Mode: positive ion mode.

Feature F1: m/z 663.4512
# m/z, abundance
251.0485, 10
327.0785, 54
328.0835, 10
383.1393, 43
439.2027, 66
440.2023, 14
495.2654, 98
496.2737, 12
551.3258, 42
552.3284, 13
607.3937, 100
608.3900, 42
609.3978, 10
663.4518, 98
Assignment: Formula C42H63O4P, ion [M+H]+. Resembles Tris(2,4-di-tert-butylphenyl)phosphate (CC(C)(C)c1ccc(OP(=O)(Oc2ccc(C(C)(C)C)cc2C(C)(C)C)Oc2ccc(C(C)(C)C)cc2C(C)(C)C)c(C(C)(C)C)c1) but not peak for peak; possibly an isomer. Retention time: 8.7 min.
Annotated peaks: 383.1393 C22H24O4P+; 439.2027 C26H32O4P+; 495.2654 C30H40O4P+; 496.2737 C30H41O4P+•; 551.3258 C34H48O4P+; 607.3937 C38H56O4P+ (loss of C4H8); 663.4518 C42H64O4P+ (precursor)

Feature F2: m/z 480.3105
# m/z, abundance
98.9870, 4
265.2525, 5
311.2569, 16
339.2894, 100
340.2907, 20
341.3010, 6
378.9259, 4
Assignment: Fragments are those of a lysophosphatidylethanolamine. Mass fits LPE 18:1, C23H46NO7P, as [M+H]+. The chain is known only by its carbons and double bonds. Retention time: 4.8 min.
Annotated peaks: 265.2525 C18H33O+; 311.2569 C19H35O3+; 339.2894 C21H39O3+

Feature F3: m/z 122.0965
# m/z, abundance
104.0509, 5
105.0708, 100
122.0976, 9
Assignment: The ion is C8H12N+. Retention time: 4.9 min.
Annotated peaks: 105.0708 C8H9+ (loss of NH3); 122.0976 C8H12N+ (precursor)

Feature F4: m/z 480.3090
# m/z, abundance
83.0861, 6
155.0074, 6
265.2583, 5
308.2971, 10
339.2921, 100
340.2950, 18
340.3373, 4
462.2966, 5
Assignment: lysophosphatidylethanolamine; LPE 18:1; C23H46NO7P; [M+H]+. The chain is known only by its carbons and double bonds. Retention time: 4.9 min.
Annotated peaks: 83.0861 C6H11+; 462.2966 C23H45NO6P+ (loss of H2O)

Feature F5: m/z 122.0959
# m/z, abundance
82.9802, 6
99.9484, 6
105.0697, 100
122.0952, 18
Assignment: The ion is C8H12N+. Retention time: 4.4 min.
Annotated peaks: 105.0697 C8H9+ (loss of NH3); 122.0952 C8H12N+ (precursor)

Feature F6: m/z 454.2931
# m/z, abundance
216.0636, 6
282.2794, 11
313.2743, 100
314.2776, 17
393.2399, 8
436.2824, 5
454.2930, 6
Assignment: Fragments are those of a lysophosphatidylethanolamine. Mass fits LPE 16:0, C21H44NO7P, as [M+H]+. The spectrum gives chain length, not branching or attachment site. Retention time: 4.7 min.
Annotated peaks: 216.0636 C5H15NO6P+; 282.2794 C18H36NO+; 313.2743 C19H37O3+; 393.2399 C19H38O6P+ (loss of C2H7NO); 436.2824 C21H43NO6P+ (loss of H2O); 454.2930 C21H45NO7P+ (precursor)

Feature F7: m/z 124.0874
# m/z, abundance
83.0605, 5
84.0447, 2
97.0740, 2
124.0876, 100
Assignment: The ion is C6H10N3+. Class: Diazines. Retention time: 8.3 min.
Annotated peaks: 83.0605 C4H7N2+ (loss of C2H3N); 124.0876 C6H10N3+ (precursor)

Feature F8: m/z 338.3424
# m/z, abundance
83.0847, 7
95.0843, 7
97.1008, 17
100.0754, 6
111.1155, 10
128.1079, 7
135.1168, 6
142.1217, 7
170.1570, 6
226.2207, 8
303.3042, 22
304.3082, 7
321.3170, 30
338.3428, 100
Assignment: Likely formula C22H43NO ([M+H]+, ion C22H44NO+). Retention time: 7.8 min.
Annotated peaks: 83.0847 C6H11+; 95.0843 C7H11+; 97.1008 C7H13+; 100.0754 C5H10NO+; 128.1079 C7H14NO+; 135.1168 C10H15+; 142.1217 C8H16NO+; 303.3042 C22H39+ (loss of H2O + NH3); 321.3170 C22H41O+ (loss of NH3); 338.3428 C22H44NO+ (precursor)

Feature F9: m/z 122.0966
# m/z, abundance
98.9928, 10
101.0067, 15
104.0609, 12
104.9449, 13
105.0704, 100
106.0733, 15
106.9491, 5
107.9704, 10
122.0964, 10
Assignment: The ion is C8H12N+. Retention time: 4.3 min.
Annotated peaks: 104.0609 C8H8+•; 105.0704 C8H9+ (loss of NH3); 122.0964 C8H12N+ (precursor)

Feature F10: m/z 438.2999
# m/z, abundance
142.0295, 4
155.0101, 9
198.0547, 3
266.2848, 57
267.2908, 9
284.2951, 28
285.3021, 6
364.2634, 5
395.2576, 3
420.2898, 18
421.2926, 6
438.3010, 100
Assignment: [M+H]+ of C21H44NO6P. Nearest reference: LPE O-16:1; the fit is partial. Retention time: 4.9 min.
Annotated peaks: 155.0101 C3H8O5P+; 266.2848 C18H36N+; 284.2951 C18H38NO+; 420.2898 C21H43NO5P+ (loss of H2O); 438.3010 C21H45NO6P+ (precursor)

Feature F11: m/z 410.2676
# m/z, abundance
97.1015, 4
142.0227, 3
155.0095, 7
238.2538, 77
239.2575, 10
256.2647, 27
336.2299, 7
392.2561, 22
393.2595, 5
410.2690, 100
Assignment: Lipid LPE O-14:1 (C19H40NO6P, [M+H]+); chains and positions are not fixed. Retention time: 4.3 min.
Annotated peaks: 97.1015 C7H13+; 155.0095 C3H8O5P+; 238.2538 C16H32N+; 256.2647 C16H34NO+; 336.2299 C16H35NO4P+ (loss of C3H6O2); 392.2561 C19H39NO5P+ (loss of H2O); 410.2690 C19H41NO6P+ (precursor)

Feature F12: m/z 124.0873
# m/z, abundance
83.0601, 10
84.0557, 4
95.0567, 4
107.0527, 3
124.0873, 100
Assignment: The ion is C6H10N3+. Retention time: 7.8 min.
Annotated peaks: 83.0601 C4H7N2+ (loss of C2H3N); 84.0557 C3H6N3+ (loss of C3H4); 124.0873 C6H10N3+ (precursor)

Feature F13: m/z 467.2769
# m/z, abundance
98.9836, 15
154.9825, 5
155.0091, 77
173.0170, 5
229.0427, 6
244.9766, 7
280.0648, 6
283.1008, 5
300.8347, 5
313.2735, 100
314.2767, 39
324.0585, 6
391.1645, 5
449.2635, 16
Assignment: The ion is C22H44O8P+. Class: Glycerophospholipids. Retention time: 5.3 min.
Annotated peaks: 98.9836 H4O4P+; 155.0091 C3H8O5P+; 313.2735 C19H37O3+; 449.2635 C22H42O7P+ (loss of H2O)

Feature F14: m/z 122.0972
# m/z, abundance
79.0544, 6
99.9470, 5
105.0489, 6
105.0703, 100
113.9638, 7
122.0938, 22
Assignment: The ion is C8H12N+. Retention time: 4.6 min.
Annotated peaks: 79.0544 C6H7+ (loss of C2H5N); 105.0703 C8H9+ (loss of NH3)

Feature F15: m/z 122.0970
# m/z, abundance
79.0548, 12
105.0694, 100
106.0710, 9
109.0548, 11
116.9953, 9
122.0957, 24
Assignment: The ion is C8H12N+. Retention time: 4.9 min.
Annotated peaks: 79.0548 C6H7+ (loss of C2H5N); 105.0694 C8H9+ (loss of NH3); 122.0957 C8H12N+ (precursor)

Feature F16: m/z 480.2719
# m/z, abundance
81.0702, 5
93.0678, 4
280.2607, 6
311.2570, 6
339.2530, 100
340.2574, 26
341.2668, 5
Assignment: The ion is C22H43NO8P+. Class: Glycerophospholipids. Retention time: 4.5 min.
Annotated peaks: 81.0702 C6H9+; 311.2570 C19H35O3+; 339.2530 C20H35O4+; 341.2668 C20H37O4+

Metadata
Source given for the study: Homo sapiens
Instrument: maXis
Preparation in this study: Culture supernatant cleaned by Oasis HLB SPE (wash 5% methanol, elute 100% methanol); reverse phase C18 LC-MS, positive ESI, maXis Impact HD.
Run details: medium: reinforced clostridial medium; setting: anaerobic; extract: SPE, 100% methanol elution; strain: Fusobacterium periodonticum 1 A 54/D10; material: culture supernatant; method: C18 reverse phase, positive ESI, maXis Impact HD
Project: HMP cultures full set
